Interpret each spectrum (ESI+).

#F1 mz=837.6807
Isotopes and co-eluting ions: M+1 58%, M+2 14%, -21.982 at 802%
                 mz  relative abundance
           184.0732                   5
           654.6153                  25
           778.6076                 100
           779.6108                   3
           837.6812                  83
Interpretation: C47H95N2NaO6P+; most likely C47H95N2O6P as [M+Na]+. No structure assigned. Class: Sphingolipids. (p = 0.92). Observed at 538 s. Energy setting: 23.
Fragment ions: 837.6812 precursor | 778.6076 C44H86NNaO6P+ (C3H9N lost) | 654.6153 C42H81NNaO2+ (C5H14NO4P lost)

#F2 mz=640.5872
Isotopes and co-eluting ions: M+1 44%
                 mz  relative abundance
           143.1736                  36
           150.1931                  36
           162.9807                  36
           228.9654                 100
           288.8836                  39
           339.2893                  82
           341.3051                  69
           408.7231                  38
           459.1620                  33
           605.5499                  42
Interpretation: Fragments are those of a diacylglycerol. Mass fits DG 18:0_18:1, C39H74O5, as [M+NH4]+. Observed at 540 s. Energy setting: 23.
Fragment ions: 605.5499 C39H73O4+ (H2O + NH3 lost) | 341.3051 C21H41O3+ | 339.2893 C21H39O3+

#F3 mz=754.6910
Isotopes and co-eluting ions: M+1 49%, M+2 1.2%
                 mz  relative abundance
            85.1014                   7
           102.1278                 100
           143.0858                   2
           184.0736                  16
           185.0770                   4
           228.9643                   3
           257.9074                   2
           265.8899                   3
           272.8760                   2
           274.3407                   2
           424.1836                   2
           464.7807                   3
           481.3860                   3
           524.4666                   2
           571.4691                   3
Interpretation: Composition C46H92NO6+; not identified further. (p = 0.90). Observed at 539 s. Energy setting: 23.
Fragment ions: 184.0736 C9H12O4+• | 85.1014 C6H13+

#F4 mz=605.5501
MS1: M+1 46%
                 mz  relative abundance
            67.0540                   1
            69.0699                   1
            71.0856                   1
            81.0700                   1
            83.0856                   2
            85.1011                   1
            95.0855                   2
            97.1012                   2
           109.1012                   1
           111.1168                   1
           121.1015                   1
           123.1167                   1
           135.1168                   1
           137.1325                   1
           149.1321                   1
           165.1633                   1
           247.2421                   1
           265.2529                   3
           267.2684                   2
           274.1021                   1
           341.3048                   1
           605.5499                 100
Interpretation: Composition C39H73O4+; not identified further. Class: Glycerolipids. (p = 1.00). Observed at 542 s. Energy setting: 23.
Fragment ions: 605.5499 precursor | 341.3048 C21H41O3+ | 267.2684 C18H35O+ | 265.2529 C18H33O+ | 247.2421 C18H31+ | 165.1633 C12H21+ | 149.1321 C11H17+ | 137.1325 C10H17+ | 135.1168 C10H15+ | 123.1167 C9H15+ | 121.1015 C9H13+ | 111.1168 C8H15+ | 109.1012 C8H13+ | 97.1012 C7H13+ | 95.0855 C7H11+ | 85.1011 C6H13+ | 83.0856 C6H11+ | 81.0700 C6H9+ | 71.0856 C5H11+ | 69.0699 C5H9+ | 67.0540 C5H7+

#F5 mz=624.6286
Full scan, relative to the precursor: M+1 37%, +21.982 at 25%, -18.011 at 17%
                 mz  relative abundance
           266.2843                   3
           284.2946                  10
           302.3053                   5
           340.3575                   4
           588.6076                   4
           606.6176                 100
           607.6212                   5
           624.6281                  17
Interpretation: Lipid Cer 40:0;O2 (C40H81NO3, [M+H]+), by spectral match. Observed at 539 s. Energy setting: 23.
Fragment ions: 624.6281 precursor | 606.6176 C40H80NO2+ (H2O lost) | 588.6076 C40H78NO+ (2 H2O lost) | 340.3575 C22H46NO+ | 302.3053 C18H40NO2+ | 284.2946 C18H38NO+ | 266.2843 C18H36N+

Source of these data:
Sample origin: Homo sapiens
MS platform: Thermo Orbitrap Exploris 240
Treatment: HCMV infection (TB40/E-GFP)
Time: 24 hours post infection
Strain: HFF-hTERT fibroblasts
Material: cultured fibroblast cells
Sample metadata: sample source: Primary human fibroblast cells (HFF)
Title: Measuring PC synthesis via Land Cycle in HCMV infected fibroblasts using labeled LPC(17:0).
